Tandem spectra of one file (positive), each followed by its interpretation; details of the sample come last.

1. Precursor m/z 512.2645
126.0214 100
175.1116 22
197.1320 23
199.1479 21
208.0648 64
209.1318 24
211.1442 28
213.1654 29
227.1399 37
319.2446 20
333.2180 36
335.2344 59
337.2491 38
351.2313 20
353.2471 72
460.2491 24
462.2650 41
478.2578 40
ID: The ion is C26H42NO7S+. Class: Steroids and steroid derivatives. Retention 3.9 min.
Peak assignments: 337.2491 C24H33O+ (loss of C2H9NO6S); 335.2344 C24H31O+ (loss of C2H11NO6S); 333.2180 C24H29O+ (loss of C2H13NO6S); 213.1654 C13H25S+; 209.1318 C16H17+; 208.0648 C7H14NO4S+; 199.1479 C15H19+; 197.1320 C15H17+; 175.1116 C12H15O+; 126.0214 C2H8NO3S+

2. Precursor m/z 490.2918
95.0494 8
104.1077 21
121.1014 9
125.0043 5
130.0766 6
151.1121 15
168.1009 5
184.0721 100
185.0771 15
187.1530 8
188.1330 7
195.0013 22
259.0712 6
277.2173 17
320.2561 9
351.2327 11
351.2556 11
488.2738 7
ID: LPC 16:3, C24H44NO7P, [M+H]+; lysophosphatidylcholine by its class-specific fragments. Retention 5.1 min.
Peak assignments: 320.2561 C20H34NO2+ (loss of C4H11O5P); 277.2173 C18H29O2+; 259.0712 C11H16O5P+; 184.0721 C5H15NO4P+; 168.1009 C9H14NO2+; 151.1121 C10H15O+; 121.1014 C9H13+; 104.1077 C5H14NO+; 95.0494 C6H7O+

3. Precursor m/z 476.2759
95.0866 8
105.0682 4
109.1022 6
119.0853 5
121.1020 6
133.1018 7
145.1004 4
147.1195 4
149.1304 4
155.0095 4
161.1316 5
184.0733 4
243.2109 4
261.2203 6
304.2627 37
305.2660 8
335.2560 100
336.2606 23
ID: Lipid: LPE 18:3 (C23H42NO7P, [M+H]+). Retention 5.5 min.
Peak assignments: 335.2560 C21H35O3+ (loss of C2H8NO4P); 304.2627 C20H34NO+ (loss of C3H9O6P); 261.2203 C18H29O+; 161.1316 C12H17+; 155.0095 C3H8O5P+; 133.1018 C10H13+; 121.1020 C9H13+; 119.0853 C9H11+; 109.1022 C8H13+; 105.0682 C8H9+; 95.0866 C7H11+

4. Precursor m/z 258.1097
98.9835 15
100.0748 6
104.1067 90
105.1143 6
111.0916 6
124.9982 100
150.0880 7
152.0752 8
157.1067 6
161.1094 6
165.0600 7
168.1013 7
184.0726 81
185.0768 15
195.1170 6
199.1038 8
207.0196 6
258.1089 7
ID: The ion is C8H21NO6P+. Class: Glycerophospholipids. Retention 0.8 min.
Peak assignments: 258.1089 C8H21NO6P+ precursor; 184.0726 C5H15NO4P+ (loss of C3H6O2); 124.9982 C2H6O4P+ (loss of C6H15NO2); 104.1067 C5H14NO+ (loss of C3H7O5P); 100.0748 C5H10NO+ (loss of C3H11O5P); 98.9835 H4O4P+ (loss of C8H17NO2)

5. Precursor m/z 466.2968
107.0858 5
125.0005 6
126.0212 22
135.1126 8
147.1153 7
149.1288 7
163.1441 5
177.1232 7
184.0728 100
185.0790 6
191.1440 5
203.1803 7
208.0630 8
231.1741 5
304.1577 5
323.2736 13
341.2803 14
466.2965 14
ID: Formula only (level 4): ion C26H44NO4S+; adduct uncertain. Retention 5.3 min.
Peak assignments: 466.2965 C26H44NO4S+ precursor; 341.2803 C24H37O+ (loss of C2H7NO3S); 304.1577 C14H26NO4S+ (loss of C12H18); 231.1741 C16H23O+; 208.0630 C7H14NO4S+; 191.1440 C13H19O+; 147.1153 C11H15+; 126.0212 C2H8NO3S+; 107.0858 C8H11+

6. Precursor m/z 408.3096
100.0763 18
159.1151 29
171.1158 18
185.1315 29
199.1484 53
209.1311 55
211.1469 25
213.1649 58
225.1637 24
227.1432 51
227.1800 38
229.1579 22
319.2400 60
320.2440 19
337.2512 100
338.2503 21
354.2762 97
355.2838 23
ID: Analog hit: glycocholic acid | CC(CCC(=O)NCC(=O)O)C1CCC2C3C(O)CC4CC(O)CCC4(C)C3CC(O)C12C | [M+H]+ | delta -58.0055 | -C2H2O2. So [M+H]+ of C24H41NO4. The scaffold is a hypothesis. Retention 4.6 min.
Peak assignments: 354.2762 C24H36NO+ (loss of 3 H2O); 337.2512 C24H33O+ (loss of H9NO3); 319.2400 C24H31+ (loss of H11NO4); 213.1649 C16H21+ (loss of C8H21NO4); 211.1469 C16H19+ (loss of C8H23NO4); 209.1311 C16H17+ (loss of C8H25NO4); 199.1484 C15H19+; 185.1315 C14H17+; 171.1158 C13H15+; 159.1151 C12H15+; 100.0763 C5H10NO+

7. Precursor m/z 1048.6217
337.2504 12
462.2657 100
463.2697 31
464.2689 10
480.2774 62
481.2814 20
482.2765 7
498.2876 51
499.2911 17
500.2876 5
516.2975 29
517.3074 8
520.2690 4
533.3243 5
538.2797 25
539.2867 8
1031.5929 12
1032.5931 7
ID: The ion is C52H94N3O14S2+. This ion alone may not settle the call. Retention 4.2 min.
Peak assignments: 1031.5929 C52H91N2O14S2+ (loss of NH3)

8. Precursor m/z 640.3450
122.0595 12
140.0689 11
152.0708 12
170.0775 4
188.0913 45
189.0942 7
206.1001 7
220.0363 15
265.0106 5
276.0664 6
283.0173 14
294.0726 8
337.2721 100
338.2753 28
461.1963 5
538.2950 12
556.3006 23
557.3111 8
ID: Likely formula C29H54NO12P ([M+H]+, ion C29H55NO12P+). Class: Glycerophospholipids. Retention 5.6 min.
Peak assignments: 556.3006 C28H47NO8P+ (loss of CH8O4); 337.2721 C21H37O3+; 276.0664 C17H10NO3+; 220.0363 C7H11NO5P+; 206.1001 C8H16NO5+; 188.0913 C8H14NO4+; 152.0708 C8H10NO2+; 140.0689 C7H10NO2+; 122.0595 C7H8NO+
Structure candidates for C29H54NO12P [M+H]+, most likely first: CCCCCC=CCC=CCCCCCCCC(=O)OCC(O)COP(=O)(O)OCCNCC1(O)OCC(O)C(O)C1O, p=44%; CCCCCC=CCC=CCCCCCCCC(=O)OC(CO)COP(=O)(O)OCCNCC1(O)OCC(O)C(O)C1O, p=27%; Hexosyl LPE 18:2, CCCCCC=CCC=CCCCCCCCC(=O)OC(CO)COP(=O)(O)OCCNC1OC(CO)C(O)C(O)C1O, p=6%; something else, p=23%

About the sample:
Source given for the study: animalia
Instrument: maXis
Preparation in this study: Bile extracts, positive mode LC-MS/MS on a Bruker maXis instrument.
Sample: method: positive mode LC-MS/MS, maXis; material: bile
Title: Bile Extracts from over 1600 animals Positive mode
